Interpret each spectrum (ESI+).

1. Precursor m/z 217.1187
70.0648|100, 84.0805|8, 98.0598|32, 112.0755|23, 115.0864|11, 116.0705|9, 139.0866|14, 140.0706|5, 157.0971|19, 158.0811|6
Likely formula C9H16N2O4 ([M+H]+, ion C9H17N2O4+). (p = 0.99). Observed at 1.2 min.
Peak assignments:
- 70.0648 = C4H8N+
- 84.0805 = C5H10N+
- 98.0598 = C5H8NO+
- 112.0755 = C6H10NO+
- 115.0864 = C5H11N2O+
- 116.0705 = C5H10NO2+
- 139.0866 = C7H11N2O+ loss of C2H6O3
- 140.0706 = C7H10NO2+ loss of C2H7NO2
- 157.0971 = C7H13N2O2+ loss of C2H4O2
- 158.0811 = C7H12NO3+ loss of C2H5NO
Ranked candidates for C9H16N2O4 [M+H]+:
- 0.36 2,5-Bis(acetylamino)pentanoic acid, CC(=O)NCCCC(NC(C)=O)C(=O)O
- 0.03 5-amino-2-(diacetylamino)pentanoic acid, CC(=O)N(C(C)=O)C(CCCN)C(=O)O
- 0.61 none of these

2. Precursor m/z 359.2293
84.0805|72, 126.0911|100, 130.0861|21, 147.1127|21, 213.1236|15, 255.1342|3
Likely formula C16H30N4O5 ([M+H]+, ion C16H31N4O5+). (p = 0.97). Observed at 1.3 min.
Peak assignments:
- 84.0805 = C5H10N+
- 126.0911 = C7H12NO+
- 130.0861 = C6H12NO2+
- 147.1127 = C6H15N2O2+
- 213.1236 = C10H17N2O3+
Ranked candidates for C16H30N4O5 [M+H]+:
- 0.15 CC(=O)NCCCCC(NC(C)=O)C(=O)NCCCCC(N)C(=O)O (in silico)
- 0.07 CC(=O)NCCCCC(NC(C)=O)C(=O)NC(CCCCN)C(=O)O (in silico)
- 0.78 none of these

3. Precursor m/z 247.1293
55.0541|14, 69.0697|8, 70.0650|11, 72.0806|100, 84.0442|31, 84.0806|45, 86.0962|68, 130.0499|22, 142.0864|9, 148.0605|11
Likely formula C10H18N2O5 ([M+H]+, ion C10H19N2O5+). (p = 0.98). Observed at 1.1 min.
Peak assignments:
- 55.0541 = C4H7+
- 69.0697 = C5H9+
- 70.0650 = C4H8N+
- 72.0806 = C4H10N+
- 84.0442 = C4H6NO+
- 84.0806 = C5H10N+
- 86.0962 = C5H12N+
- 130.0499 = C5H8NO3+
- 142.0864 = C7H12NO2+
- 148.0605 = C5H10NO4+ loss of C5H9NO
Ranked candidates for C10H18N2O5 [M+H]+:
- 0.07 gamma-glutamylvaline, CC(C)C(NC(=O)CCC(N)C(=O)O)C(=O)O
- 0.04 Val-Glu, CC(C)C(N)C(=O)NC(CCC(=O)O)C(=O)O
- 0.89 none of these

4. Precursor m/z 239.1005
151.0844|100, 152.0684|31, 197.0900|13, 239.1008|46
[M+Na]+ of C9H16N2O4: 2,5-Bis(acetylamino)pentanoic acid, CC(=O)NCCCC(NC(C)=O)C(=O)O. (p = 0.93). Observed at 1.3 min.
Peak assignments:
- 151.0844 = C6H12N2NaO+ loss of C3H4O3
- 152.0684 = C6H11NNaO2+ loss of C3H5NO2
- 197.0900 = C7H14N2NaO3+ loss of C2H2O
- 239.1008 = C9H16N2NaO4+ (precursor)
Ranked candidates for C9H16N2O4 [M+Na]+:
- 0.93 2,5-Bis(acetylamino)pentanoic acid, CC(=O)NCCCC(NC(C)=O)C(=O)O
- 0.07 none of these

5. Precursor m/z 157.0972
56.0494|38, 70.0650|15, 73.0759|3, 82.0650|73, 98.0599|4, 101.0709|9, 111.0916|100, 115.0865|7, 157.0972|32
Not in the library, but it fragments like 5-hydroxyectoine (CC1=NC(C(=O)O)C(O)CN1) offset by -1.9793 = +CH2 -O. That gives C7H12N2O2 ([M+H]+). Treat the relationship as a lead only. Observed at 0.9 min.
Peak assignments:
- 56.0494 = C3H6N+
- 70.0650 = C4H8N+ loss of C3H5NO2
- 82.0650 = C5H8N+ loss of C2H5NO2
- 98.0599 = C5H8NO+ loss of C2H5NO
- 111.0916 = C6H11N2+ loss of CH2O2
- 115.0865 = C5H11N2O+ loss of C2H2O
- 157.0972 = C7H13N2O2+ (precursor)

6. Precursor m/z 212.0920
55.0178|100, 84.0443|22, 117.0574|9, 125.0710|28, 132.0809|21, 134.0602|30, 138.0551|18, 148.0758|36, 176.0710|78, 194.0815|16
Ion formula C10H14NO4+; adduct and structure open. (p = 1.00). Observed at 1.2 min.
Peak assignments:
- 55.0178 = C3H3O+
- 84.0443 = C4H6NO+
- 132.0809 = C9H10N+ loss of CH4O4
- 134.0602 = C8H8NO+ loss of C2H6O3
- 138.0551 = C7H8NO2+ loss of C3H6O2
- 148.0758 = C9H10NO+ loss of CH2O2 + H2O
- 176.0710 = C10H10NO2+ loss of 2 H2O
- 194.0815 = C10H12NO3+ loss of H2O

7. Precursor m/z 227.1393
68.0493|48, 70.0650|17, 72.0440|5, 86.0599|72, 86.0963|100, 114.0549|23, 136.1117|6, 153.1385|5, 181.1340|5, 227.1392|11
[M+H]+ of C11H18N2O3. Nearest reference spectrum cyclo(L-Leu-L-4-Hyp), CC(C)CC1NC(=O)C2CC(O)CN2C1=O; the fit is partial, so an isomer is as likely. Observed at 0.6 min.
Peak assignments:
- 68.0493 = C4H6N+
- 86.0599 = C4H8NO+
- 86.0963 = C5H12N+
- 114.0549 = C5H8NO2+
- 136.1117 = C9H14N+ loss of C2H5NO3
- 153.1385 = C9H17N2+ loss of C2H2O3
- 181.1340 = C10H17N2O+ loss of CH2O2
- 227.1392 = C11H19N2O3+ (precursor)

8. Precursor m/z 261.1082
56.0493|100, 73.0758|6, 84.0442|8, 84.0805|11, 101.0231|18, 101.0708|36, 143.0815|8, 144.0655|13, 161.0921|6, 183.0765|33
Likely formula C10H16N2O6 ([M+H]+, ion C10H17N2O6+). Likely class: Carboxylic acids and derivatives. (p = 1.00). Observed at 1.2 min.
Peak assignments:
- 56.0493 = C3H6N+
- 73.0758 = C3H9N2+
- 84.0442 = C4H6NO+
- 84.0805 = C5H10N+
- 101.0231 = C4H5O3+
- 101.0708 = C4H9N2O+
- 143.0815 = C6H11N2O2+
- 144.0655 = C6H10NO3+
- 161.0921 = C6H13N2O3+
- 183.0765 = C8H11N2O3+ loss of C2H6O3

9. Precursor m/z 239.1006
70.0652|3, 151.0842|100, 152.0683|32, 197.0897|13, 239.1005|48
[M+Na]+ of C9H16N2O4: 2,5-Bis(acetylamino)pentanoic acid, CC(=O)NCCCC(NC(C)=O)C(=O)O. (p = 0.93). Observed at 0.9 min.
Peak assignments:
- 151.0842 = C6H12N2NaO+ loss of C3H4O3
- 152.0683 = C6H11NNaO2+ loss of C3H5NO2
- 197.0897 = C7H14N2NaO3+ loss of C2H2O
- 239.1005 = C9H16N2NaO4+ (precursor)
Ranked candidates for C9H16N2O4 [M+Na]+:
- 0.93 2,5-Bis(acetylamino)pentanoic acid, CC(=O)NCCCC(NC(C)=O)C(=O)O
- 0.07 none of these

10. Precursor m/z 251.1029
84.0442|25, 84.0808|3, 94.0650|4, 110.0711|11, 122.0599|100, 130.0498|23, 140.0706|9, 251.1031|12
Ion formula C12H15N2O4+; adduct and structure open. (p = 1.00). Observed at 1.2 min.
Peak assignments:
- 84.0442 = C4H6NO+
- 122.0599 = C7H8NO+
- 130.0498 = C5H8NO3+
- 140.0706 = C7H10NO2+
- 251.1031 = C12H15N2O4+ (precursor)

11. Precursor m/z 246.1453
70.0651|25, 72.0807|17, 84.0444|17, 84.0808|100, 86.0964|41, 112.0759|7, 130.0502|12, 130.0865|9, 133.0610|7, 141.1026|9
Likely formula C10H19N3O4 ([M+H]+, ion C10H20N3O4+). Likely class: Carboxylic acids and derivatives. (p = 0.99). Observed at 1.1 min.
Peak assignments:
- 70.0651 = C4H8N+
- 72.0807 = C4H10N+
- 84.0444 = C4H6NO+
- 84.0808 = C5H10N+
- 86.0964 = C5H12N+
- 112.0759 = C6H10NO+
- 130.0502 = C5H8NO3+
- 130.0865 = C6H12NO2+
- 133.0610 = C4H9N2O3+
- 141.1026 = C7H13N2O+

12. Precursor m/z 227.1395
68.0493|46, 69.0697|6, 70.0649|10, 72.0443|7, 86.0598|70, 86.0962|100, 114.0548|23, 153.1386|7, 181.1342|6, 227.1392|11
Tentative: cyclo(L-Leu-L-4-Hyp) (C11H18N2O3, [M+H]+), CC(C)CC1NC(=O)C2CC(O)CN2C1=O, or a close isomer. Observed at 0.6 min.
Peak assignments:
- 68.0493 = C4H6N+
- 86.0598 = C4H8NO+
- 86.0962 = C5H12N+
- 114.0548 = C5H8NO2+
- 153.1386 = C9H17N2+ loss of C2H2O3
- 181.1342 = C10H17N2O+ loss of CH2O2
- 227.1392 = C11H19N2O3+ (precursor)

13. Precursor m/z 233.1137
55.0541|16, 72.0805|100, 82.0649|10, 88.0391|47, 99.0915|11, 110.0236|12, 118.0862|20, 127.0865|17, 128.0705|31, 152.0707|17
Likely formula C9H16N2O5 ([M+H]+, ion C9H17N2O5+). (p = 1.00). Observed at 1.3 min.
Peak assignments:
- 55.0541 = C4H7+
- 72.0805 = C4H10N+
- 82.0649 = C5H8N+
- 88.0391 = C3H6NO2+
- 99.0915 = C5H11N2+
- 110.0236 = C5H4NO2+
- 118.0862 = C5H12NO2+
- 127.0865 = C6H11N2O+
- 128.0705 = C6H10NO2+
- 152.0707 = C8H10NO2+ loss of CH7NO3
Ranked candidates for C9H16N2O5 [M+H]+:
- 0.14 Aspartyl-Valine, CC(C)C(NC(=O)C(N)CC(=O)O)C(=O)O
- 0.86 none of these

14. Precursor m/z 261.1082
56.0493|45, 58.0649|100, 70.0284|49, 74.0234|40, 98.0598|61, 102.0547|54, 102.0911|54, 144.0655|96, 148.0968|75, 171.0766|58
Ion formula C10H17N2O6+; adduct and structure open. (p = 0.99). Observed at 1.3 min.
Peak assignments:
- 56.0493 = C3H6N+
- 58.0649 = C3H8N+
- 70.0284 = C3H4NO+
- 74.0234 = C2H4NO2+
- 98.0598 = C5H8NO+
- 102.0547 = C4H8NO2+
- 102.0911 = C5H12NO+
- 144.0655 = C6H10NO3+
- 148.0968 = C6H14NO3+
- 171.0766 = C7H11N2O3+ loss of C3H6O3

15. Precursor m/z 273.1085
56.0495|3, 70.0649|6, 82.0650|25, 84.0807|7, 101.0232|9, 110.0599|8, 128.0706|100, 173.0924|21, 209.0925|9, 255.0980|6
Likely formula C11H16N2O6 ([M+H]+, ion C11H17N2O6+). (p = 0.92). Observed at 1.1 min.
Peak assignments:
- 70.0649 = C4H8N+
- 82.0650 = C5H8N+
- 84.0807 = C5H10N+
- 101.0232 = C4H5O3+
- 110.0599 = C6H8NO+
- 128.0706 = C6H10NO2+
- 173.0924 = C7H13N2O3+
- 209.0925 = C10H13N2O3+ loss of CH2O2 + H2O
- 255.0980 = C11H15N2O5+ loss of H2O
Ranked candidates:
- 0.10 O=C(O)CCC(=O)NC1CCCN(CC(=O)O)C1=O as [M+H]+ (in silico)
- 0.09 N-succinyl-LL-2,6-diaminopimelic acid, NC(CCCC(NC(=O)CCC(=O)O)C(=O)O)C(=O)O as [M+H-H2O]+
- 0.81 none of these

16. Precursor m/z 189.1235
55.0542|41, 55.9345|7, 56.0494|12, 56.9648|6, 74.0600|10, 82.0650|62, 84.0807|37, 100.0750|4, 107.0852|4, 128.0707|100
Ion formula C8H17N2O3+; adduct and structure open. (p = 1.00). Observed at 1.1 min.
Peak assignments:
- 55.0542 = C4H7+
- 56.0494 = C3H6N+
- 74.0600 = C3H8NO+
- 82.0650 = C5H8N+
- 84.0807 = C5H10N+
- 100.0750 = C5H10NO+ loss of C3H7NO2
- 128.0707 = C6H10NO2+ loss of C2H7NO

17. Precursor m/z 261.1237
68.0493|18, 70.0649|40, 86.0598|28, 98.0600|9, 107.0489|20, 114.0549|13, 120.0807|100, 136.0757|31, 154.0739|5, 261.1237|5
Ion formula C14H17N2O3+; adduct and structure open. (p = 1.00). Observed at 0.6 min.
Peak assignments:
- 68.0493 = C4H6N+
- 70.0649 = C4H8N+
- 86.0598 = C4H8NO+
- 98.0600 = C5H8NO+
- 107.0489 = C7H7O+
- 114.0549 = C5H8NO2+
- 120.0807 = C8H10N+
- 136.0757 = C8H10NO+
- 261.1237 = C14H17N2O3+ (precursor)

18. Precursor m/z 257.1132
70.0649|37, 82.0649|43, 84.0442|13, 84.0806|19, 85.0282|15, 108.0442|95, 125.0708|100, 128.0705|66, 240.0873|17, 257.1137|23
Likely formula C11H16N2O5 ([M+H]+, ion C11H17N2O5+). (p = 0.95). Observed at 0.9 min.
Peak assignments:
- 70.0649 = C4H8N+
- 82.0649 = C5H8N+
- 84.0442 = C4H6NO+
- 84.0806 = C5H10N+
- 85.0282 = C4H5O2+
- 108.0442 = C6H6NO+
- 125.0708 = C6H9N2O+
- 128.0705 = C6H10NO2+
- 240.0873 = C11H14NO5+ loss of NH3
- 257.1137 = C11H17N2O5+ (precursor)
Ranked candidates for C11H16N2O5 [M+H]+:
- 0.31 1-(beta-Ribofuranosyl)-1,4-dihydronicotinamide, NC(=O)C1=CN(C2OC(CO)C(O)C2O)C=CC1
- 0.05 O=C(NC1OC(CO)C(O)C1O)C1C=NC=CC1
- 0.64 none of these

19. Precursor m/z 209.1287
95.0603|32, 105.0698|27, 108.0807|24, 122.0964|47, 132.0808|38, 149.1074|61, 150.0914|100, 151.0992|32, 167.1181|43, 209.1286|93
Ion formula C11H17N2O2+; adduct and structure open. (p = 0.99). Observed at 1.1 min.
Peak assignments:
- 95.0603 = C5H7N2+
- 105.0698 = C8H9+
- 108.0807 = C7H10N+
- 122.0964 = C8H12N+ loss of C3H5NO2
- 132.0808 = C9H10N+ loss of C2H7NO2
- 149.1074 = C9H13N2+ loss of C2H4O2
- 150.0914 = C9H12NO+ loss of C2H5NO
- 151.0992 = C9H13NO+•
- 167.1181 = C9H15N2O+ loss of C2H2O
- 209.1286 = C11H17N2O2+ (precursor)

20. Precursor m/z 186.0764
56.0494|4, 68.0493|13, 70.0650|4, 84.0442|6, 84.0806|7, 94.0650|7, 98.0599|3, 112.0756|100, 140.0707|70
Ion formula C8H12NO4+; adduct and structure open. (p = 1.00). Observed at 1.3 min.
Peak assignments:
- 68.0493 = C4H6N+
- 70.0650 = C4H8N+
- 84.0442 = C4H6NO+
- 84.0806 = C5H10N+
- 94.0650 = C6H8N+ loss of C2H4O4
- 112.0756 = C6H10NO+ loss of C2H2O3
- 140.0707 = C7H10NO2+ loss of CH2O2

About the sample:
Organism or sample type: Amycolatopsis japonicum
Instrument: Orbitrap ID-X
Preparation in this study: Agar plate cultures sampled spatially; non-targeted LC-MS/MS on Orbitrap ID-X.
Setting: agar plate
Genotype: EDDS gene deletion mutant
Study: Spatial Metabolomics of Amycolatopsis japonicum and different soil strain interactions
Keywords: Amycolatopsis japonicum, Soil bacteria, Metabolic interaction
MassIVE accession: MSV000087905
